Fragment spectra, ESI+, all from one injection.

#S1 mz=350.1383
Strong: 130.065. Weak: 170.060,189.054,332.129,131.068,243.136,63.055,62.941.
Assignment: Tentative composition C21H20NO4+. Estimated probability 0.71. Observed at 263 s.
Peaks:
- 130.065 C9H8N+
- 170.060 C11H8NO+
- 189.054 C11H9O3+

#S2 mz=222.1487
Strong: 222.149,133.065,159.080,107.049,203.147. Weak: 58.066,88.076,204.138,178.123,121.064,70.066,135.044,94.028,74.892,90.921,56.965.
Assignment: The ion is C13H20NO2+. Estimated probability 0.99. Observed at 30 s.
Peaks:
- 58.066 C3H8N+
- 70.066 C4H8N+
- 88.076 C4H10NO+
- 94.028 C5H4NO+
- 107.049 C7H7O+
- 121.064 C8H9O+
- 133.065 C9H9O+ loss of C4H11NO
- 135.044 C8H7O2+ loss of C5H13N
- 159.080 C11H11O+ loss of C2H9NO
- 178.123 C11H16NO+ loss of C2H4O
- 204.138 C13H18NO+ loss of H2O
- 222.149 C13H20NO2+ precursor

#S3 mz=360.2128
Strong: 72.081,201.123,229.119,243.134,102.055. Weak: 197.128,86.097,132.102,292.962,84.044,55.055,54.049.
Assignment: Likely formula C16H29N3O6 ([M+H]+, ion C16H30N3O6+). Estimated probability 0.99. Observed at 141 s.
Peaks:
- 55.055 C4H7+
- 72.081 C4H10N+
- 84.044 C4H6NO+
- 86.097 C5H12N+
- 102.055 C4H8NO2+
- 132.102 C6H14NO2+
- 197.128 C10H17N2O2+
- 201.123 C9H17N2O3+
- 229.119 C10H17N2O4+
- 243.134 C11H19N2O4+

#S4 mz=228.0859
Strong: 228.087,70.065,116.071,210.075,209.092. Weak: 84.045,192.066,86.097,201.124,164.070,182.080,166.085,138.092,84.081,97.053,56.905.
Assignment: Tentative composition C10H14NO5+. Estimated probability 0.79. Observed at 30 s.
Peaks:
- 70.065 C4H8N+
- 84.045 C4H6NO+
- 84.081 C5H10N+
- 116.071 C5H10NO2+
- 138.092 C8H12NO+ loss of C2H2O4
- 164.070 C9H10NO2+ loss of CH2O2 + H2O
- 166.085 C9H12NO2+ loss of CH2O3
- 182.080 C9H12NO3+ loss of CH2O2
- 192.066 C10H10NO3+ loss of 2 H2O
- 210.075 C10H12NO4+ loss of H2O
- 228.087 C10H14NO5+ precursor

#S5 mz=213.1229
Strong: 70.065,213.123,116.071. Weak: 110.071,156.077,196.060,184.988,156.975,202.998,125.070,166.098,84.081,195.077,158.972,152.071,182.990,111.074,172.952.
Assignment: Likely formula C10H16N2O3 ([M+H]+, ion C10H17N2O3+). Class: Carboxylic acids and derivatives. Estimated probability 0.94. Observed at 20 s.
Peaks:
- 70.065 C4H8N+
- 116.071 C5H10NO2+ loss of C5H7NO
- 213.123 C10H17N2O3+ precursor
Structure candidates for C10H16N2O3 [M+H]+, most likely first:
- 41% Pro-Pro, O=C(O)C1CCCN1C(=O)C1CCCN1
- 59% none of these

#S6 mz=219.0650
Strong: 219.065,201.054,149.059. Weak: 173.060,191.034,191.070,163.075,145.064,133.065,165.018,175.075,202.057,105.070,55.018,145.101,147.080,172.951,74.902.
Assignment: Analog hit: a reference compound | Cc1oc(=O)c2c(O)cc(O)c(C=O)c2c1C | [M+H]+ | delta -15.9949 | -O. So [M+H]+ of C12H10O4. The scaffold is a hypothesis. Observed at 164 s.
Peaks:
- 105.070 C8H9+
- 133.065 C9H9O+ loss of C3H2O3
- 145.064 C10H9O+ loss of C2H2O3
- 147.080 C10H11O+ loss of C2O3
- 149.059 C9H9O2+ loss of C3H2O2
- 163.075 C10H11O2+ loss of C2O2
- 173.060 C11H9O2+ loss of CH2O2
- 175.075 C11H11O2+ loss of CO2
- 191.034 C10H7O4+ loss of C2H4
- 191.070 C11H11O3+ loss of CO
- 201.054 C12H9O3+ loss of H2O
- 219.065 C12H11O4+ precursor

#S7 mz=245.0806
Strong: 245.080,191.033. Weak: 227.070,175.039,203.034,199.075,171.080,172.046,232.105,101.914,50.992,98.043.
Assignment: The ion is C14H13O4+. Estimated probability 1.00. Observed at 243 s.
Peaks:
- 171.080 C12H11O+ loss of C2H2O3
- 175.039 C10H7O3+ loss of C4H6O
- 191.033 C10H7O4+ loss of C4H6
- 199.075 C13H11O2+ loss of CH2O2
- 203.034 C11H7O4+ loss of C3H6
- 227.070 C14H11O3+ loss of H2O
- 245.080 C14H13O4+ precursor

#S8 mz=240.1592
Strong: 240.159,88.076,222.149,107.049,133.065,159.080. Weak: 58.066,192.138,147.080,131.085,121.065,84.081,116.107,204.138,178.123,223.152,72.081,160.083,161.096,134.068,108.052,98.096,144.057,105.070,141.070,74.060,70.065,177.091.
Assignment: The ion is C13H22NO3+. Estimated probability 1.00. Observed at 30 s.
Peaks:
- 58.066 C3H8N+
- 72.081 C4H10N+
- 84.081 C5H10N+
- 88.076 C4H10NO+
- 107.049 C7H7O+
- 116.107 C6H14NO+
- 121.065 C8H9O+
- 131.085 C10H11+
- 147.080 C10H11O+ loss of C3H11NO2
- 159.080 C11H11O+ loss of C2H11NO2
- 178.123 C11H16NO+ loss of C2H6O2
- 192.138 C12H18NO+ loss of CH4O2
- 204.138 C13H18NO+ loss of 2 H2O
- 222.149 C13H20NO2+ loss of H2O
- 240.159 C13H22NO3+ precursor

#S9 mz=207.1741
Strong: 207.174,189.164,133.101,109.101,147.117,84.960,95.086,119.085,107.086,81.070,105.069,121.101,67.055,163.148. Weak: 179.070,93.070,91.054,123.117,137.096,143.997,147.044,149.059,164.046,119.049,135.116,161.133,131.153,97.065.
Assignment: Likely formula C14H22O ([M+H]+, ion C14H23O+). Estimated probability 0.72. Observed at 232 s.
Peaks:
- 67.055 C5H7+
- 81.070 C6H9+
- 91.054 C7H7+
- 93.070 C7H9+
- 95.086 C7H11+
- 97.065 C6H9O+
- 105.069 C8H9+
- 107.086 C8H11+
- 109.101 C8H13+ loss of C6H10O
- 119.085 C9H11+ loss of C5H12O
- 121.101 C9H13+ loss of C5H10O
- 123.117 C9H15+ loss of C5H8O
- 133.101 C10H13+ loss of C4H10O
- 135.116 C10H15+ loss of C4H8O
- 137.096 C9H13O+ loss of C5H10
- 147.117 C11H15+ loss of C3H8O
- 161.133 C12H17+ loss of C2H6O
- 163.148 C12H19+ loss of C2H4O
- 189.164 C14H21+ loss of H2O
- 207.174 C14H23O+ precursor

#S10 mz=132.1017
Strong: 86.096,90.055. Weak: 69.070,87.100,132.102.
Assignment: The ion is C6H14NO2+. Class: Carboxylic acids and derivatives. Estimated probability 1.00. Observed at 22 s.
Peaks:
- 86.096 C5H12N+ loss of CH2O2
- 90.055 C3H8NO2+ loss of C3H6
- 132.102 C6H14NO2+ precursor

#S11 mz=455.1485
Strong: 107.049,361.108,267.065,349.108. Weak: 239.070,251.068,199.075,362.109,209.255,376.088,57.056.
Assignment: Likely formula C28H22O6 ([M+H]+, ion C28H23O6+). Estimated probability 0.99. Observed at 207 s.
Peaks:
- 107.049 C7H7O+
- 199.075 C13H11O2+
- 239.070 C15H11O3+
- 267.065 C16H11O4+
- 349.108 C21H17O5+
- 361.108 C22H17O5+ loss of C6H6O
Structure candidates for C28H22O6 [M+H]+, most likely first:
- 36% Ampelopsin F, Oc1ccc(C2c3c(O)cc(O)cc3C3c4c(O)cc(O)cc4C2C3c2ccc(O)cc2)cc1
- 19% Oc1ccc(CC2=C(c3cc(O)cc(O)c3)C(c3ccc(O)cc3)c3c(O)cc(O)cc32)cc1
- 17% Pallidol, Oc1ccc(C2c3c(O)cc(O)cc3C3C(c4ccc(O)cc4)c4c(O)cc(O)cc4C23)cc1
- 5% Ampelopsin D, Oc1ccc(C=C2c3cc(O)cc(O)c3C(c3cc(O)cc(O)c3)C2c2ccc(O)cc2)cc1
- 3% Oc1ccc(C2c3cc(O)cc(O)c3C3C(c4ccc(O)cc4)c4cc(O)cc(O)c4C23)cc1
- 20% none of these

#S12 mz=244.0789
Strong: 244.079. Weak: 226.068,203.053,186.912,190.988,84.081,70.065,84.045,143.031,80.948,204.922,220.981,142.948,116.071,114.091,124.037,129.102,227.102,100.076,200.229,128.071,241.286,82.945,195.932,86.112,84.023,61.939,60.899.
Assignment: Likely formula C8H15NO6 ([M+Na]+, ion C8H15NNaO6+). Estimated probability 0.93. Observed at 18 s.
Peaks:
- 70.065 C4H8N+
- 84.045 C4H6NO+
- 84.081 C5H10N+
- 100.076 C5H10NO+
- 114.091 C6H12NO+
- 116.071 C5H10NO2+
- 124.037 C4H7NNaO2+
- 128.071 C6H10NO2+
- 143.031 C4H8NaO4+
- 203.053 C6H12NaO6+ loss of C2H3N
- 226.068 C8H13NNaO5+ loss of H2O
- 244.079 C8H15NNaO6+ precursor
Structure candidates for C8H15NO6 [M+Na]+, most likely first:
- 12% N-Acetyl-D-Mannosamine, CC(=O)NC(C=O)C(O)C(O)C(O)CO
- 7% N-acetylglucosamine, CC(=O)NC1C(O)OC(CO)C(O)C1O
- 81% none of these

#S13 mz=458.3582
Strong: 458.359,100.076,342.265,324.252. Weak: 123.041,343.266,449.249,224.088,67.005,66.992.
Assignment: Not annotated. Observed at 245 s.

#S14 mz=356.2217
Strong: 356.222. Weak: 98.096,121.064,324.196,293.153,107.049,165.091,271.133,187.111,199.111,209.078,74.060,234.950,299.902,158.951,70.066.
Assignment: The ion is C22H30NO3+. Estimated probability 0.98. Observed at 250 s.
Peaks:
- 70.066 C4H8N+
- 74.060 C3H8NO+
- 98.096 C6H12N+
- 107.049 C7H7O+
- 121.064 C8H9O+
- 165.091 C10H13O2+
- 187.111 C13H15O+
- 199.111 C14H15O+
- 271.133 C17H19O3+ loss of C5H11N
- 293.153 C20H21O2+ loss of C2H9NO
- 324.196 C21H26NO2+ loss of CH4O
- 356.222 C22H30NO3+ precursor

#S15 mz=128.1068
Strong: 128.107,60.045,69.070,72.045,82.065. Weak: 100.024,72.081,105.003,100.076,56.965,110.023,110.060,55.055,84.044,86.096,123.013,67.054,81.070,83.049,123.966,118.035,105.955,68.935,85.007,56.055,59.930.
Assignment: The ion is C7H14NO+. Estimated probability 1.00. Observed at 32 s.
Peaks:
- 55.055 C4H7+ loss of C3H7NO
- 60.045 C2H6NO+ loss of C5H8
- 67.054 C5H7+ loss of C2H7NO
- 69.070 C5H9+ loss of C2H5NO
- 72.045 C3H6NO+ loss of C4H8
- 72.081 C4H10N+ loss of C3H4O
- 81.070 C6H9+ loss of CH5NO
- 82.065 C5H8N+ loss of C2H6O
- 83.049 C5H7O+ loss of C2H7N
- 84.044 C4H6NO+ loss of C3H8
- 86.096 C5H12N+ loss of C2H2O
- 100.076 C5H10NO+ loss of C2H4
- 128.107 C7H14NO+ precursor

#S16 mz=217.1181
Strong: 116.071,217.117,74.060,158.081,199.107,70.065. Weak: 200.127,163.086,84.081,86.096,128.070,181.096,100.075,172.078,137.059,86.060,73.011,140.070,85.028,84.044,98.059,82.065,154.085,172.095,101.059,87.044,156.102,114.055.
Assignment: Likely formula C9H16N2O4 ([M+H]+, ion C9H17N2O4+). Class: Carboxylic acids and derivatives. Estimated probability 0.94. Observed at 21 s.
Peaks:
- 70.065 C4H8N+
- 74.060 C3H8NO+
- 84.081 C5H10N+
- 86.060 C4H8NO+
- 86.096 C5H12N+
- 100.075 C5H10NO+
- 116.071 C5H10NO2+
- 128.070 C6H10NO2+ loss of C3H7NO2
- 137.059 C8H9O2+ loss of CH8N2O2
- 158.081 C7H12NO3+ loss of C2H5NO
- 163.086 C9H11N2O+ loss of 3 H2O
- 181.096 C9H13N2O2+ loss of 2 H2O
- 199.107 C9H15N2O3+ loss of H2O
- 217.117 C9H17N2O4+ precursor

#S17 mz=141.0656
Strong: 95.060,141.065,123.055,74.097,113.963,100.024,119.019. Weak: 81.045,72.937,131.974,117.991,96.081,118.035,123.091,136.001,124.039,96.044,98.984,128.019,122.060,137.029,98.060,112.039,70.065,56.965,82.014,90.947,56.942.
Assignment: Likely formula C6H8N2O2 ([M+H]+, ion C6H9N2O2+). Estimated probability 0.95. Observed at 22 s.
Peaks:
- 81.045 C4H5N2+ loss of C2H4O2
- 95.060 C5H7N2+ loss of CH2O2
- 96.044 C5H6NO+ loss of CH3NO
- 123.055 C6H7N2O+ loss of H2O
- 124.039 C6H6NO2+ loss of NH3
- 141.065 C6H9N2O2+ precursor

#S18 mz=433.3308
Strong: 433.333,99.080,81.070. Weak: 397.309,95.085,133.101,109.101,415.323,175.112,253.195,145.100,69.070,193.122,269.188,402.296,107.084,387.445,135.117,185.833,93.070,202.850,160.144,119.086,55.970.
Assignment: The ion is C27H45O4+. Estimated probability 1.00. Observed at 267 s.
Peaks:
- 69.070 C5H9+
- 81.070 C6H9+
- 93.070 C7H9+
- 95.085 C7H11+
- 99.080 C6H11O+
- 109.101 C8H13+
- 119.086 C9H11+
- 133.101 C10H13+
- 135.117 C10H15+
- 145.100 C11H13+
- 175.112 C12H15O+
- 193.122 C12H17O2+
- 397.309 C27H41O2+ loss of 2 H2O
- 433.333 C27H45O4+ precursor

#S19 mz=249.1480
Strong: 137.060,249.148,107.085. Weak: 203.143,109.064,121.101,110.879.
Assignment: The ion is C15H21O3+. Estimated probability 1.00. Observed at 257 s.
Peaks:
- 107.085 C8H11+
- 109.064 C7H9O+
- 121.101 C9H13+
- 137.060 C8H9O2+
- 203.143 C14H19O+ loss of CH2O2
- 249.148 C15H21O3+ precursor

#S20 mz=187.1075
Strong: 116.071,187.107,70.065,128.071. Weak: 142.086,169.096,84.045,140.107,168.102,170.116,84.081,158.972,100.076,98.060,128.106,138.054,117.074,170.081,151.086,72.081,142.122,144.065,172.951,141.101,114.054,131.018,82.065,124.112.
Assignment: Likely formula C8H14N2O3 ([M+H]+, ion C8H15N2O3+). Estimated probability 0.73. Observed at 19 s.
Peaks:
- 70.065 C4H8N+
- 84.045 C4H6NO+
- 84.081 C5H10N+
- 98.060 C5H8NO+ loss of C3H7NO2
- 100.076 C5H10NO+ loss of C3H5NO2
- 116.071 C5H10NO2+ loss of C3H5NO
- 128.071 C6H10NO2+ loss of C2H5NO
- 128.106 C7H14NO+ loss of CHNO2
- 142.086 C7H12NO2+ loss of CH3NO
- 187.107 C8H15N2O3+ precursor
Structure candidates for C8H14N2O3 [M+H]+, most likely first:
- 27% Alanyl-proline, CC(N)C(=O)N1CCCC1C(=O)O
- 73% none of these

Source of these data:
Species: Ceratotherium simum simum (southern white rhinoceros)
Instrument: Q Exactive
Sample: sex: male; health: healthy; extract: methanol-water (1:1); method: C18 reverse phase, positive ESI, Q Exactive; material: feces
Title: SD Zoo - Rhino fecal samples 2019
Repository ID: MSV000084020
